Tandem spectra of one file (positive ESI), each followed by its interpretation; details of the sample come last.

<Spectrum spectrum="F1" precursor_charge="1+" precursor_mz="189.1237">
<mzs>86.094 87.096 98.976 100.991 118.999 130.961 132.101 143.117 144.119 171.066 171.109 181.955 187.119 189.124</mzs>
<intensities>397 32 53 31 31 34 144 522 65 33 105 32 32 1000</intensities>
<assignment>"" "" "" "" "" "" "C6H14NO2+ loss of C2H3NO" "C7H15N2O+ loss of CH2O2" "" "" "" "" "" ""</assignment>
</Spectrum>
Likely formula C8H16N2O3 ([M+H]+, ion C8H17N2O3+). Class: Carboxylic acids and derivatives. Confidence 0.93. Elutes at 69 s.
Ranked candidates for C8H16N2O3 [M+H]+: 0.35 Gly-Leu, CC(C)CC(NC(=O)CN)C(=O)O; 0.15 Gly-Ile, CCC(C)C(NC(=O)CN)C(=O)O; 0.50 something else

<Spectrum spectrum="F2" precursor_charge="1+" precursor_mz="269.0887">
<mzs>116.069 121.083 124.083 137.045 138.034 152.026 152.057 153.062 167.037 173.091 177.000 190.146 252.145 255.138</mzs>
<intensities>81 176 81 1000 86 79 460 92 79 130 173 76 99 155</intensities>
<assignment>"C5H10NO2+" "" "" "C5H5N4O+" "" "" "C7H8N2O2+•" "" "" "C7H13N2O3+ loss of C3N2O2" "" "" "" ""</assignment>
</Spectrum>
Likely formula C10H12N4O5 ([M+H]+, ion C10H13N4O5+). Confidence 0.90. Elutes at 70 s.
Ranked candidates for C10H12N4O5 [M+H]+: 0.23 Allopurinol riboside, OCC1OC(n2ncc3c(O)ncnc32)C(O)C1O; 0.14 Inosine, O=c1nc[nH]c2c1ncn2C1OC(CO)C(O)C1O; 0.63 something else

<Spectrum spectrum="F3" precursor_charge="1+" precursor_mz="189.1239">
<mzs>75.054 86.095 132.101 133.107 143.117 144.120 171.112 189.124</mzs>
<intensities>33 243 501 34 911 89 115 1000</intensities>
<assignment>"" "" "C6H14NO2+ loss of C2H3NO" "" "C7H15N2O+ loss of CH2O2" "" "C8H15N2O2+ loss of H2O" "C8H17N2O3+ (precursor)"</assignment>
</Spectrum>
Gly-Leu, C8H16N2O3, [M+H]+, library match (level 2). SMILES CC(C)CC(NC(=O)CN)C(=O)O Isomers are not excluded. Belongs to Organic acids and derivatives / Carboxylic acids and derivatives. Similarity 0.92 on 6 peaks. Elutes at 83 s.

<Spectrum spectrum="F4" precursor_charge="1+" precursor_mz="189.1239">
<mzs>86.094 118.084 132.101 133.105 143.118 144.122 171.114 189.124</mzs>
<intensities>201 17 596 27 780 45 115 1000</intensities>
<assignment>"" "" "C6H14NO2+ loss of C2H3NO" "" "C7H15N2O+ loss of CH2O2" "" "" "C8H17N2O3+ (precursor)"</assignment>
</Spectrum>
Level 2: Gly-Leu | C8H16N2O3 | [M+H]+ | CC(C)CC(NC(=O)CN)C(=O)O Stereochemistry is not determined. (Organic acids and derivatives > Carboxylic acids and derivatives). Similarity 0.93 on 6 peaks. Elutes at 84 s.

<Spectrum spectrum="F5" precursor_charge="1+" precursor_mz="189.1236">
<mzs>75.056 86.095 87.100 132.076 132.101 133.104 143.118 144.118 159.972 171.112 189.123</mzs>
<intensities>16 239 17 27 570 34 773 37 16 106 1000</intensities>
<assignment>"" "" "" "" "C6H14NO2+ loss of C2H3NO" "" "C7H15N2O+ loss of CH2O2" "" "" "C8H15N2O2+ loss of H2O" "C8H17N2O3+ (precursor)"</assignment>
</Spectrum>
[M+H]+, C8H16N2O3, C(=O)(CN)NC(CC(C)C)C(=O)O, Gly-Leu [level 2] Regioisomers cannot be ruled out by MS2. Compound class: Organic acids and derivatives > Carboxylic acids and derivatives. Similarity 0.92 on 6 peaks. Elutes at 86 s.

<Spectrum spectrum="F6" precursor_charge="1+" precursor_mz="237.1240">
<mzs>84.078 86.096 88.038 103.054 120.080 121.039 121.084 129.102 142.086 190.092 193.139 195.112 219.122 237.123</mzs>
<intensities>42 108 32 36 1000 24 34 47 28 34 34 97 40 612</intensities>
<assignment>"" "C5H12N+" "" "" "C8H10N+" "" "" "C6H13N2O+" "" "" "" "C10H15N2O2+ loss of C2H2O" "" "C12H17N2O3+ (precursor)"</assignment>
</Spectrum>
Likely formula C12H16N2O3 ([M+H]+, ion C12H17N2O3+). Class: Carboxylic acids and derivatives. Confidence 0.94. Elutes at 105 s.

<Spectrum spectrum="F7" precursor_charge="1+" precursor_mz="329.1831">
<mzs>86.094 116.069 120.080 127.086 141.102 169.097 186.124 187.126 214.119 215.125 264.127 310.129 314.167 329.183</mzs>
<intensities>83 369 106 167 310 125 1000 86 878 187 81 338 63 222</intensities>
<assignment>"" "C5H10NO2+" "C8H10N+" "C6H11N2O+" "C7H13N2O+" "C8H13N2O2+" "" "" "" "" "" "" "" "C14H25N4O5+ (precursor)"</assignment>
</Spectrum>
Likely formula C14H24N4O5 ([M+H]+, ion C14H25N4O5+). Confidence 0.98. Elutes at 107 s.
Ranked candidates for C14H24N4O5 [M+H]+: 0.43 Asn-Val-Pro, CC(C)C(NC(=O)C(N)CC(N)=O)C(=O)N1CCCC1C(=O)O; 0.57 something else

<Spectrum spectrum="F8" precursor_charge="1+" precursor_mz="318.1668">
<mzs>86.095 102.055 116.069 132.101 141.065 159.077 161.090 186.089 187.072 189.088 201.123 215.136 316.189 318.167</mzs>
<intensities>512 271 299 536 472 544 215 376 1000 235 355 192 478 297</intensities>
<assignment>"" "C4H8NO2+" "" "C6H14NO2+" "C6H9N2O2+" "C6H11N2O3+" "" "" "C7H11N2O4+" "" "C9H17N2O3+" "" "" "C13H24N3O6+ (precursor)"</assignment>
</Spectrum>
Likely formula C13H23N3O6 ([M+H]+, ion C13H24N3O6+). Confidence 0.96. Elutes at 109 s.

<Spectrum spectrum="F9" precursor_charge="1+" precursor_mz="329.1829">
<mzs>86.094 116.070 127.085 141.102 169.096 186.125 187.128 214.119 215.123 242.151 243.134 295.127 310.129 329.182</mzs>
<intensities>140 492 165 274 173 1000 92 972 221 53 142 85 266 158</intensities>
<assignment>"" "C5H10NO2+" "C6H11N2O+" "C7H13N2O+" "C8H13N2O2+" "" "" "" "" "" "" "" "" "C14H25N4O5+ (precursor)"</assignment>
</Spectrum>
Likely formula C14H24N4O5 ([M+H]+, ion C14H25N4O5+). Confidence 0.98. Elutes at 110 s.
Ranked candidates for C14H24N4O5 [M+H]+: 0.43 Asn-Val-Pro, CC(C)C(NC(=O)C(N)CC(N)=O)C(=O)N1CCCC1C(=O)O; 0.57 something else

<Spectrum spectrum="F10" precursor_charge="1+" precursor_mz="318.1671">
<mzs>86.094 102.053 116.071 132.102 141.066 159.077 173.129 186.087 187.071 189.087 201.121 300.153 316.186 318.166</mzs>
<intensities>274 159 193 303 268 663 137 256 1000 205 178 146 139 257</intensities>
<assignment>"" "" "C5H10NO2+" "C6H14NO2+" "C6H9N2O2+" "C6H11N2O3+" "" "C7H12N3O3+" "C7H11N2O4+" "C7H13N2O4+" "" "" "" "C13H24N3O6+ (precursor)"</assignment>
</Spectrum>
Likely formula C13H23N3O6 ([M+H]+, ion C13H24N3O6+). Confidence 0.96. Elutes at 110 s.

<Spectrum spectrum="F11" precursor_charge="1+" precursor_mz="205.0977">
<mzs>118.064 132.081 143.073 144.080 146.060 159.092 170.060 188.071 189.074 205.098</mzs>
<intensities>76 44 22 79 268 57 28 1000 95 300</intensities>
<assignment>"C8H8N+ loss of C3H5NO2" "C9H10N+ loss of C2H3NO2" "" "C10H10N+ loss of CH3NO2" "C9H8NO+ loss of C2H5NO" "C10H11N2+ loss of CH2O2" "C11H8NO+ loss of H2O + NH3" "" "" "C11H13N2O2+ (precursor)"</assignment>
</Spectrum>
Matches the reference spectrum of Tryptophan. Formula C11H12N2O2, ion [M+H]+, structure NC(Cc1c[nH]c2ccccc12)C(=O)O. Ambiguous: O=C(O)CNCc1c[nH]c2ccccc12 fits too. Compound class: Organoheterocyclic compounds > Indoles and derivatives. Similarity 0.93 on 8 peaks. Elutes at 112 s.

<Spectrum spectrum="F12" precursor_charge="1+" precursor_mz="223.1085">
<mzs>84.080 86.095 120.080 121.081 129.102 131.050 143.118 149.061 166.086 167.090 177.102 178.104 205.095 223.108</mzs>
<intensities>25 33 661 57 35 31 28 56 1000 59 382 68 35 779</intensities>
<assignment>"" "" "C8H10N+ phenylalanine immonium" "" "" "" "" "" "C9H12NO2+ from *NC(Cc1ccccc1)C(=O)O" "" "C10H13N2O+ loss of CH2O2" "" "" "C11H15N2O3+ (precursor)"</assignment>
</Spectrum>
Neutral formula C11H14N2O3 ([M+H]+); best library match Glycyl-L-phenylalanine, SMILES NCC(=O)NC(Cc1ccccc1)C(=O)O. Belongs to Organic acids and derivatives / Carboxylic acids and derivatives. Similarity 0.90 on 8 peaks. Elutes at 112 s.

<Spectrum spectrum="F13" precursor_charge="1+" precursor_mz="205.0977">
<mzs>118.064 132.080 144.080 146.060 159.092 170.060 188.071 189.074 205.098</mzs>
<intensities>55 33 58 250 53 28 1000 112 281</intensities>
<assignment>"C8H8N+ loss of C3H5NO2" "C9H10N+ loss of C2H3NO2" "C10H10N+ loss of CH3NO2" "C9H8NO+ loss of C2H5NO" "C10H11N2+ loss of CH2O2" "C11H8NO+ loss of H2O + NH3" "C11H10NO2+ loss of NH3" "" "C11H13N2O2+ (precursor)"</assignment>
</Spectrum>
Tryptophan, C11H12N2O2, [M+H]+, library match (level 2). SMILES NC(Cc1c[nH]c2ccccc12)C(=O)O The spectrum does not separate it from O=C(O)CNCc1c[nH]c2ccccc12. (Organoheterocyclic compounds / Indoles and derivatives). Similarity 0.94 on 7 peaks. Elutes at 113 s.

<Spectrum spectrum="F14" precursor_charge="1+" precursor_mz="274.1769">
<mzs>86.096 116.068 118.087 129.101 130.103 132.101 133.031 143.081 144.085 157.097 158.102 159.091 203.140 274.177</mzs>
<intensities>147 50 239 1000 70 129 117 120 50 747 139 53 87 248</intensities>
<assignment>"C5H12N+" "" "" "C6H13N2O+" "" "C6H14NO2+" "" "C6H11N2O2+" "" "C7H13N2O2+" "" "C10H11N2+" "" "C12H24N3O4+ (precursor)"</assignment>
</Spectrum>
Likely formula C12H23N3O4 ([M+H]+, ion C12H24N3O4+). Confidence 0.95. Elutes at 114 s.

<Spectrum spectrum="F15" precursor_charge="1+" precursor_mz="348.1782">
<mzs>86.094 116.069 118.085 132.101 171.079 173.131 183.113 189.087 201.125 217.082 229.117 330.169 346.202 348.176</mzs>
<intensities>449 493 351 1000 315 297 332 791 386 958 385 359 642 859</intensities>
<assignment>"" "" "C5H12NO2+" "C6H14NO2+" "" "C13H17+" "" "C7H13N2O4+" "C12H15N3+•" "C8H13N2O5+" "C10H17N2O4+" "" "" "C14H26N3O7+ (precursor)"</assignment>
</Spectrum>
Likely formula C14H25N3O7 ([M+H]+, ion C14H26N3O7+). Confidence 0.94. Elutes at 115 s.

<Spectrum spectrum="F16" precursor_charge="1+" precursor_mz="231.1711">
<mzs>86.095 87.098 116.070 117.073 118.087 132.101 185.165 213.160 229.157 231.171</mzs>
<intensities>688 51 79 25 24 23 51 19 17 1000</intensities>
<assignment>"" "" "C5H10NO2+" "" "C5H12NO2+" "C6H14NO2+ loss of C5H9NO" "C10H21N2O+ loss of CH2O2" "" "" "C11H23N2O3+ (precursor)"</assignment>
</Spectrum>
[M+H]+ of Leucylvaline (C11H22N2O3); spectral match. CC(C)CC(N)C(=O)NC(C(=O)O)C(C)C Could also be CCCCNCC(=O)NC(C(=O)O)C(C)C. Compound class: Carboxylic acids and derivatives. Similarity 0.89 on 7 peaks. Elutes at 117 s.

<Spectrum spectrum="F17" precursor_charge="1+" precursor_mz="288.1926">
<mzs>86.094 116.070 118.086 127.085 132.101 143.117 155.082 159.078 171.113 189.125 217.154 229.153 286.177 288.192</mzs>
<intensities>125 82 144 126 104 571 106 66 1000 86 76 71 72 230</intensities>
<assignment>"" "C5H10NO2+" "C5H12NO2+" "C6H11N2O+" "C6H14NO2+" "C7H15N2O+" "C7H11N2O2+" "" "C8H15N2O2+" "" "C10H21N2O3+ loss of C3H5NO" "C11H21N2O3+ loss of C2H5NO" "" "C13H26N3O4+ (precursor)"</assignment>
</Spectrum>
Likely formula C13H25N3O4 ([M+H]+, ion C13H26N3O4+). Confidence 0.96. Elutes at 117 s.
Ranked candidates for C13H25N3O4 [M+H]+: 0.06 Gly-Leu-Val, CC(C)CC(NC(=O)CN)C(=O)NC(C(=O)O)C(C)C; 0.04 Gly-Ile-Val, CCC(C)C(NC(=O)CN)C(=O)NC(C(=O)O)C(C)C; 0.90 something else

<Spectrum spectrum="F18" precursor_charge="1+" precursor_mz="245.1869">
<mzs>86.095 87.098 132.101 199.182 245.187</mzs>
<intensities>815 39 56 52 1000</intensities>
<assignment>"" "" "C6H14NO2+" "" "C12H25N2O3+ (precursor)"</assignment>
</Spectrum>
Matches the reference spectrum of Leucylleucine. Formula C12H24N2O3, ion [M+H]+, structure CC(C)CC(N)C(=O)NC(CC(C)C)C(=O)O. Alternative with the same formula: H-Leu-Ile-OH (CCC(C)C(NC(=O)C(N)CC(C)C)C(=O)O). Compound class: Organic acids and derivatives > Carboxylic acids and derivatives. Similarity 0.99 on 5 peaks. Elutes at 130 s.

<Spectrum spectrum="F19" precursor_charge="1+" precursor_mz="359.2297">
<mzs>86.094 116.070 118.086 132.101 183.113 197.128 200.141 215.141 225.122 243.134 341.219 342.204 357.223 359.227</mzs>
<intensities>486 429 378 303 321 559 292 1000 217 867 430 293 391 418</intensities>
<assignment>"" "C5H10NO2+" "C5H12NO2+" "C6H14NO2+" "" "C10H17N2O2+" "" "C13H17N3+•" "C11H17N2O3+" "" "" "" "" "C16H31N4O5+ (precursor)"</assignment>
</Spectrum>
Likely formula C16H30N4O5 ([M+H]+, ion C16H31N4O5+). Confidence 0.91. Elutes at 131 s.

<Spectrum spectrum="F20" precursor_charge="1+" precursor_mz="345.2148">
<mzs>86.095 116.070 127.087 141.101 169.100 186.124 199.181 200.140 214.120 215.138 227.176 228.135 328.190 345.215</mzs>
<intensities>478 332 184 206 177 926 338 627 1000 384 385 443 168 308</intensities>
<assignment>"" "C5H10NO2+" "C6H11N2O+" "" "C13H13+" "" "" "" "C12H14N4+•" "C10H19N2O3+" "" "" "" "C15H29N4O5+ (precursor)"</assignment>
</Spectrum>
Likely formula C15H28N4O5 ([M+H]+, ion C15H29N4O5+). Confidence 0.97. Elutes at 132 s.
Ranked candidates for C15H28N4O5 [M+H]+: 0.07 Asn-Val-Ile, CCC(C)C(NC(=O)C(NC(=O)C(N)CC(N)=O)C(C)C)C(=O)O; 0.05 Asn-Val-Leu, CC(C)CC(NC(=O)C(NC(=O)C(N)CC(N)=O)C(C)C)C(=O)O; 0.03 Asn-Ile-Val, CCC(C)C(NC(=O)C(N)CC(N)=O)C(=O)NC(C(=O)O)C(C)C; 0.85 something else

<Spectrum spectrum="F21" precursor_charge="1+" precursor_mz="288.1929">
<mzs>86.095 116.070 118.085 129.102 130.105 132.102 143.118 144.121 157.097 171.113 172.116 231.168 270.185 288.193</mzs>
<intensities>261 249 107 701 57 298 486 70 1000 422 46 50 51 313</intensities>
<assignment>"C5H12N+" "C5H10NO2+" "C5H12NO2+" "C6H13N2O+" "" "C6H14NO2+" "C7H15N2O+" "" "C7H13N2O2+" "C8H15N2O2+" "" "" "" "C13H26N3O4+ (precursor)"</assignment>
</Spectrum>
Likely formula C13H25N3O4 ([M+H]+, ion C13H26N3O4+). Class: Carboxylic acids and derivatives. Confidence 1.00. Elutes at 132 s.
Ranked candidates for C13H25N3O4 [M+H]+: 0.16 Gly-Val-Leu, CC(C)CC(NC(=O)C(NC(=O)CN)C(C)C)C(=O)O; 0.11 Gly-Leu-Val, CC(C)CC(NC(=O)CN)C(=O)NC(C(=O)O)C(C)C; 0.09 Gly-Val-Ile, CCC(C)C(NC(=O)C(NC(=O)CN)C(C)C)C(=O)O; 0.07 Gly-Ile-Val, CCC(C)C(NC(=O)CN)C(=O)NC(C(=O)O)C(C)C; 0.57 something else

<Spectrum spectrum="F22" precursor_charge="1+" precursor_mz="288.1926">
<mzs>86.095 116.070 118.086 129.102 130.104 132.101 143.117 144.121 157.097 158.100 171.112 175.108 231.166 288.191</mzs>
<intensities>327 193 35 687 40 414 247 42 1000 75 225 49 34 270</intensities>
<assignment>"" "C5H10NO2+" "" "C6H13N2O+" "" "C6H14NO2+" "C7H15N2O+" "" "C7H13N2O2+" "" "C8H15N2O2+" "C7H15N2O3+" "" "C13H26N3O4+ (precursor)"</assignment>
</Spectrum>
Likely formula C13H25N3O4 ([M+H]+, ion C13H26N3O4+). Class: Carboxylic acids and derivatives. Confidence 0.99. Elutes at 134 s.
Ranked candidates for C13H25N3O4 [M+H]+: 0.16 Gly-Val-Leu, CC(C)CC(NC(=O)C(NC(=O)CN)C(C)C)C(=O)O; 0.11 Gly-Leu-Val, CC(C)CC(NC(=O)CN)C(=O)NC(C(=O)O)C(C)C; 0.09 Gly-Val-Ile, CCC(C)C(NC(=O)C(NC(=O)CN)C(C)C)C(=O)O; 0.07 Gly-Ile-Val, CCC(C)C(NC(=O)CN)C(=O)NC(C(=O)O)C(C)C; 0.57 something else

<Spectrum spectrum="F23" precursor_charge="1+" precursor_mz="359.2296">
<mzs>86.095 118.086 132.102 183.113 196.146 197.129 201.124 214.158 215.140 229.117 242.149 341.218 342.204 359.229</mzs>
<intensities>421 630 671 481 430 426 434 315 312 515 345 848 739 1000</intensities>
<assignment>"" "C5H12NO2+" "C6H14NO2+" "C9H15N2O2+" "" "" "" "C15H20N+" "C13H17N3+•" "C10H17N2O4+" "C11H20N3O3+" "C16H29N4O4+ loss of H2O" "" "C16H31N4O5+ (precursor)"</assignment>
</Spectrum>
Likely formula C16H30N4O5 ([M+H]+, ion C16H31N4O5+). Confidence 0.98. Elutes at 134 s.

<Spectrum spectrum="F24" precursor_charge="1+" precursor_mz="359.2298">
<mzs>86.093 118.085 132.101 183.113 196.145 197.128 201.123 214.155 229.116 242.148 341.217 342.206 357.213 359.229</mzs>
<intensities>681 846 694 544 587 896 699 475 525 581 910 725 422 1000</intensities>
<assignment>"" "C5H12NO2+" "C6H14NO2+" "C9H15N2O2+" "" "C10H17N2O2+" "C9H17N2O3+" "C10H20N3O2+" "" "C11H20N3O3+" "C16H29N4O4+ loss of H2O" "" "" "C16H31N4O5+ (precursor)"</assignment>
</Spectrum>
Likely formula C16H30N4O5 ([M+H]+, ion C16H31N4O5+). Confidence 0.97. Elutes at 135 s.

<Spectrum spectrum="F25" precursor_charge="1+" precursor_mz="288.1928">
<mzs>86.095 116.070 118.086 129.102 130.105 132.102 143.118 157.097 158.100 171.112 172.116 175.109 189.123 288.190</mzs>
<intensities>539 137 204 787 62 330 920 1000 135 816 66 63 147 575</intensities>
<assignment>"C5H12N+" "C5H10NO2+" "C5H12NO2+" "C6H13N2O+" "" "C6H14NO2+" "C7H15N2O+" "C7H13N2O2+" "" "C8H15N2O2+" "" "" "C8H17N2O3+ loss of C5H9NO" "C13H26N3O4+ (precursor)"</assignment>
</Spectrum>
Likely formula C13H25N3O4 ([M+H]+, ion C13H26N3O4+). Class: Carboxylic acids and derivatives. Confidence 0.99. Elutes at 138 s.
Ranked candidates for C13H25N3O4 [M+H]+: 0.16 Gly-Val-Leu, CC(C)CC(NC(=O)C(NC(=O)CN)C(C)C)C(=O)O; 0.11 Gly-Leu-Val, CC(C)CC(NC(=O)CN)C(=O)NC(C(=O)O)C(C)C; 0.09 Gly-Val-Ile, CCC(C)C(NC(=O)C(NC(=O)CN)C(C)C)C(=O)O; 0.07 Gly-Ile-Val, CCC(C)C(NC(=O)CN)C(=O)NC(C(=O)O)C(C)C; 0.57 something else

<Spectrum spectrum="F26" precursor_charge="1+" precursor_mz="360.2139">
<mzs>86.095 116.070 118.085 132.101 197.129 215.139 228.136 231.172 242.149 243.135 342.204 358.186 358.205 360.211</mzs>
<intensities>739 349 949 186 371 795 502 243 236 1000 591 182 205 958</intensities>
<assignment>"" "C5H10NO2+" "C5H12NO2+" "C6H14NO2+" "C10H17N2O2+" "C10H19N2O3+" "" "C14H21N3+•" "C11H20N3O3+" "C14H17N3O+•" "" "" "" "C16H30N3O6+ (precursor)"</assignment>
</Spectrum>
Likely formula C16H29N3O6 ([M+H]+, ion C16H30N3O6+). Confidence 0.94. Elutes at 139 s.

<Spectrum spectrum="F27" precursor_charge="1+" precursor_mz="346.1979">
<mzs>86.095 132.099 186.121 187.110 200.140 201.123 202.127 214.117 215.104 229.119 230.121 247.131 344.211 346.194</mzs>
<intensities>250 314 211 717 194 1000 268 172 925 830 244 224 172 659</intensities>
<assignment>"" "" "" "C11H13N3+•" "" "C9H17N2O3+" "" "" "C12H13N3O+•" "C13H15N3O+•" "" "C13H17N3O2+•" "" "C15H28N3O6+ (precursor)"</assignment>
</Spectrum>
Likely formula C15H27N3O6 ([M+H]+, ion C15H28N3O6+). Confidence 0.95. Elutes at 140 s.

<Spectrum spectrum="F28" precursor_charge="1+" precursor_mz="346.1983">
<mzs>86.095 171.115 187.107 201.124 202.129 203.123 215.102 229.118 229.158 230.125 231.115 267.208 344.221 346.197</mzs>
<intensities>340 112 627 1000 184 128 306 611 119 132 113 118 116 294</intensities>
<assignment>"" "" "C8H15N2O3+" "C12H15N3+•" "" "" "C9H15N2O4+" "C10H17N2O4+" "C14H19N3+•" "" "" "" "" "C15H28N3O6+ (precursor)"</assignment>
</Spectrum>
Likely formula C15H27N3O6 ([M+H]+, ion C15H28N3O6+). Confidence 0.94. Elutes at 141 s.

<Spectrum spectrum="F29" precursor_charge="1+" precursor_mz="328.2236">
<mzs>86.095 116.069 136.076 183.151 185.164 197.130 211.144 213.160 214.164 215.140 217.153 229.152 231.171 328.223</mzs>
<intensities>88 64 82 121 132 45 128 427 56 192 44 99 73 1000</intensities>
<assignment>"C5H12N+" "C5H10NO2+" "C8H10NO+" "" "C10H21N2O+" "" "C11H19N2O2+" "C11H21N2O2+" "" "C13H17N3+•" "C10H21N2O3+" "" "" "C16H30N3O4+ (precursor)"</assignment>
</Spectrum>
Likely formula C16H29N3O4 ([M+H]+, ion C16H30N3O4+). Class: Carboxylic acids and derivatives. Confidence 0.95. Elutes at 147 s.
Ranked candidates for C16H29N3O4 [M+H]+: 0.06 Leu-Val-Pro, CC(C)CC(N)C(=O)NC(C(=O)N1CCCC1C(=O)O)C(C)C; 0.04 Ile-Val-Pro, CCC(C)C(N)C(=O)NC(C(=O)N1CCCC1C(=O)O)C(C)C; 0.03 Val-Leu-Pro, CC(C)CC(NC(=O)C(N)C(C)C)C(=O)N1CCCC1C(=O)O; 0.87 something else

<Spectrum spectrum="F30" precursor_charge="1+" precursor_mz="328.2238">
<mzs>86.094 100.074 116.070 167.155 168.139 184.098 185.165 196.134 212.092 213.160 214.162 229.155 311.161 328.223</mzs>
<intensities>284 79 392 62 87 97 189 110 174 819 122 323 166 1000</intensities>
<assignment>"" "" "C5H10NO2+" "" "" "" "" "" "C10H14NO4+" "C11H21N2O2+" "" "C11H21N2O3+ loss of C5H9NO" "" "C16H30N3O4+ (precursor)"</assignment>
</Spectrum>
Likely formula C16H29N3O4 ([M+H]+, ion C16H30N3O4+). Class: Carboxylic acids and derivatives. Confidence 0.96. Elutes at 150 s.
Ranked candidates for C16H29N3O4 [M+H]+: 0.06 Leu-Val-Pro, CC(C)CC(N)C(=O)NC(C(=O)N1CCCC1C(=O)O)C(C)C; 0.04 Ile-Val-Pro, CCC(C)C(N)C(=O)NC(C(=O)N1CCCC1C(=O)O)C(C)C; 0.03 Val-Leu-Pro, CC(C)CC(NC(=O)C(N)C(C)C)C(=O)N1CCCC1C(=O)O; 0.87 something else

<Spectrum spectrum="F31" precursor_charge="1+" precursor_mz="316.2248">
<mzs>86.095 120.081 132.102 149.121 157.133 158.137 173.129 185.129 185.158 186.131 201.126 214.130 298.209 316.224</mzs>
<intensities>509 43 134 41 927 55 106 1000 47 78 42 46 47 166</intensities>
<assignment>"" "C8H10N+" "C6H14NO2+" "" "C8H17N2O+" "" "C8H17N2O2+" "C9H17N2O2+" "" "" "C14H17O+" "" "" "C15H30N3O4+ (precursor)"</assignment>
</Spectrum>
Likely formula C15H29N3O4 ([M+H]+, ion C15H30N3O4+). Confidence 0.94. Elutes at 156 s.
Ranked candidates for C15H29N3O4 [M+H]+: 0.08 Ala-Ile-Ile, CCC(C)C(NC(=O)C(NC(=O)C(C)N)C(C)CC)C(=O)O; 0.06 Ala-Ile-Leu, CCC(C)C(NC(=O)C(C)N)C(=O)NC(CC(C)C)C(=O)O; 0.05 Ala-Leu-Ile, CCC(C)C(NC(=O)C(CC(C)C)NC(=O)C(C)N)C(=O)O; 0.03 Ala-Leu-Leu, CC(C)CC(NC(=O)C(CC(C)C)NC(=O)C(C)N)C(=O)O; 0.78 something else

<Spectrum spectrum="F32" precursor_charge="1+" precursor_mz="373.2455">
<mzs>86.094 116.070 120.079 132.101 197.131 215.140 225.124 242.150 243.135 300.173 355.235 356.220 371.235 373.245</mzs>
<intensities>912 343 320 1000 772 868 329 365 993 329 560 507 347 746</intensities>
<assignment>"" "C5H10NO2+" "C8H10N+" "C6H14NO2+" "C15H17+" "" "C11H17N2O3+" "" "C14H17N3O+•" "" "" "" "" "C17H33N4O5+ (precursor)"</assignment>
</Spectrum>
Likely formula C17H32N4O5 ([M+H]+, ion C17H33N4O5+). Confidence 0.94. Elutes at 159 s.

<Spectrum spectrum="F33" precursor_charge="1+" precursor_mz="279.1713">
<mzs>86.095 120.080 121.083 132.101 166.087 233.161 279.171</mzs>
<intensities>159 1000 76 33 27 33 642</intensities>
<assignment>"" "C8H10N+" "" "C6H14NO2+" "" "" "C15H23N2O3+ (precursor)"</assignment>
</Spectrum>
Level 2: H-Phe-Leu-OH | C15H22N2O3 | [M+H]+ | CC(C)CC(NC(=O)C(N)Cc1ccccc1)C(=O)O The spectrum does not separate it from Phenylalanylisoleucine (CCC(C)C(NC(=O)C(N)Cc1ccccc1)C(=O)O). Compound class: Organic acids and derivatives / Carboxylic acids and derivatives. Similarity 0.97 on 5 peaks. Elutes at 162 s.

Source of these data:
Organism: Mus musculus
Acquired on: maXis
Preparation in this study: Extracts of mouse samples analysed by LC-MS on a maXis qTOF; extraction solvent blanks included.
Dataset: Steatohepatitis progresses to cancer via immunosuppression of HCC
